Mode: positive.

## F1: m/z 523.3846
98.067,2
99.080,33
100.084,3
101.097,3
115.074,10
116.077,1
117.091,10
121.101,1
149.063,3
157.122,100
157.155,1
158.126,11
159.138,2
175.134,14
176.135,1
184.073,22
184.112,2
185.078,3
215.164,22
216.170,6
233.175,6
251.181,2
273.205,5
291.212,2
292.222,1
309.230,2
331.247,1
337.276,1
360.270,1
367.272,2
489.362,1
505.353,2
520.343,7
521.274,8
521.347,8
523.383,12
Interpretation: C27H55O9+; most likely C27H54O9 as [M+H]+. No structure assigned. Likely class: Organooxygen compounds. RT 350 s.
Candidates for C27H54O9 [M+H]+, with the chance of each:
- C=CCOCC(C)OCC(C)OCC(C)OCC(C)OCC(C)OCC(C)OCC(C)OCC(C)O (in silico) 14%
- C=CCOC(C)COC(C)COC(C)COC(C)COC(C)COC(C)COC(C)COC(C)CO (in silico) 4%
- something else 82%
Peak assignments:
- 99.080 C6H11O+
- 115.074 C6H11O2+
- 117.091 C6H13O2+
- 157.122 C9H17O2+
- 184.073 C9H12O4+•
- 215.164 C12H23O3+
- 233.175 C12H25O4+
- 273.205 C15H29O4+
- 523.383 precursor

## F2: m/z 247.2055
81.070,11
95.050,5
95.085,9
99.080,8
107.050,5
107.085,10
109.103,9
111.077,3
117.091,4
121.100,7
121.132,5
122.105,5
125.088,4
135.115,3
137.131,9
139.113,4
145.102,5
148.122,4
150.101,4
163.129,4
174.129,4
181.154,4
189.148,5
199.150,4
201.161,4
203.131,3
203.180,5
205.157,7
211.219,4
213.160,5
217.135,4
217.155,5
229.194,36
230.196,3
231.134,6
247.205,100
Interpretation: Ion formula C17H27O+; adduct and structure open. RT 357 s.
Peak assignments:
- 81.070 C6H9+ (C11H18O lost)
- 95.050 C6H7O+ (C11H20 lost)
- 95.085 C7H11+ (C10H16O lost)
- 99.080 C6H11O+ (C11H16 lost)
- 107.050 C7H7O+ (C10H20 lost)
- 107.085 C8H11+ (C9H16O lost)
- 121.100 C9H13+ (C8H14O lost)
- 145.102 C11H13+ (C6H14O lost)
- 203.180 C15H23+ (C2H4O lost)
- 205.157 C14H21O+ (C3H6 lost)
- 229.194 C17H25+ (H2O lost)
- 247.205 precursor

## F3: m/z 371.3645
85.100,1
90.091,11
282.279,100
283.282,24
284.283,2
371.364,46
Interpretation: C22H47N2O2+; most likely C22H47N2O2 as [M]+. No structure assigned. RT 358 s.
Candidates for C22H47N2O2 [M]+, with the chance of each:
- CCCCCCCCCCCCCCC(=O)NCCC[N+](C)(C)CCO 24%
- CCCCCCCCCCCCCCCC(=O)NCC[N+](C)(C)CCO (in silico) 15%
- something else 61%
Peak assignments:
- 90.091 C4H12NO+
- 282.279 C18H36NO+ (C4H11NO lost)
- 371.364 precursor

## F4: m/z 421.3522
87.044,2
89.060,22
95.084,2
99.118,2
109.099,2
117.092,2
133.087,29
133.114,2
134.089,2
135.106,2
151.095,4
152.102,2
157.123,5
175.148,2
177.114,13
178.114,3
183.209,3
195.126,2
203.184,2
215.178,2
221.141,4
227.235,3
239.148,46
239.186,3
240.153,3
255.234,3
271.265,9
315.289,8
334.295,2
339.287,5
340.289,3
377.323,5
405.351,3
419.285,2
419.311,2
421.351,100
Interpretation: C23H49O6+; most likely C23H48O6 as [M+H]+. No structure assigned. Likely class: Organooxygen compounds. RT 434 s.
Candidates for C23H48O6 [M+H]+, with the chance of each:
- 2-[2-[2-[2-(2-tridecoxyethoxy)ethoxy]ethoxy]ethoxy]ethanol, CCCCCCCCCCCCCOCCOCCOCCOCCOCCO 46%
- CC(C)CC(C)CC(C)CC(C)COCCOCCOCCOCCOCCO 4%
- CC(C)CC(C)CCCC(C)CCOCCOCCOCCOCCOCCO 3%
- something else 47%
Peak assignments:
- 87.044 C4H7O2+
- 117.092 C6H13O2+
- 175.148 C13H19+
- 215.178 C16H23+
- 227.235 C15H31O+ (C8H18O5 lost)
- 239.148 C10H23O6+ (C13H26 lost)
- 315.289 C19H39O3+ (C4H10O3 lost)
- 339.287 C21H39O3+ (C2H10O3 lost)
- 377.323 C21H45O5+ (C2H4O lost)
- 421.351 precursor

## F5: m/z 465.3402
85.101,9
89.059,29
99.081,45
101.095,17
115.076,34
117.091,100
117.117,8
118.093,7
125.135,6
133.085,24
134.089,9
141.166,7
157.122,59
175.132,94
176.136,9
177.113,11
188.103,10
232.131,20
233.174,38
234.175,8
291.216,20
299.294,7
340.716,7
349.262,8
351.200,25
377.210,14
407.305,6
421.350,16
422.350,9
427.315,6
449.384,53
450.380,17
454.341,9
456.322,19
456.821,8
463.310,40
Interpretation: Ion formula C24H49O8+; adduct and structure open. RT 462 s.
Candidates, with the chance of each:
- PPG (8), CC(O)COC(C)COC(C)COC(C)COC(C)COC(C)COC(C)COC(C)CO as [M+H-H2O]+ 16%
- 1,5,9,13,17,21,25,29-octaoxacyclodotriacontane, C1COCCCOCCCOCCCOCCCOCCCOCCCOCCCOC1 as [M+H]+ 4%
- something else 80%
Peak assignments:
- 85.101 C6H13+
- 89.059 C4H9O2+
- 99.081 C6H11O+
- 101.095 C6H13O+
- 115.076 C6H11O2+
- 117.091 C6H13O2+
- 133.085 C6H13O3+
- 157.122 C9H17O2+
- 175.132 C9H19O3+
- 177.113 C8H17O4+
- 233.174 C12H25O4+
- 291.216 C15H31O5+ (C9H18O3 lost)
- 299.294 C19H39O2+ (C5H10O6 lost)
- 351.200 C16H31O8+ (C8H18 lost)
- 421.350 C23H49O6+ (CO2 lost)

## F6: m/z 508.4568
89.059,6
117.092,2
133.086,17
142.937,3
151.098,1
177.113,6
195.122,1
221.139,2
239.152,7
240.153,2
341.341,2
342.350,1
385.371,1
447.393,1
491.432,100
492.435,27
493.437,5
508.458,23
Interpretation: C28H62NO6+; most likely C28H58O6 as [M+NH4]+. No structure assigned. Likely class: Organooxygen compounds. RT 533 s.
Candidates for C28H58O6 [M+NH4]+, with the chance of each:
- 2-[2-[2-[2-(2-octadecoxyethoxy)ethoxy]ethoxy]ethoxy]ethanol, CCCCCCCCCCCCCCCCCCOCCOCCOCCOCCOCCO 44%
- something else 56%
Peak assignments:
- 491.432 C28H59O6+ (NH3 lost)
- 508.458 precursor

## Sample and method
Species named by the depositors: Homo sapiens
Instrument: maXis
Preparation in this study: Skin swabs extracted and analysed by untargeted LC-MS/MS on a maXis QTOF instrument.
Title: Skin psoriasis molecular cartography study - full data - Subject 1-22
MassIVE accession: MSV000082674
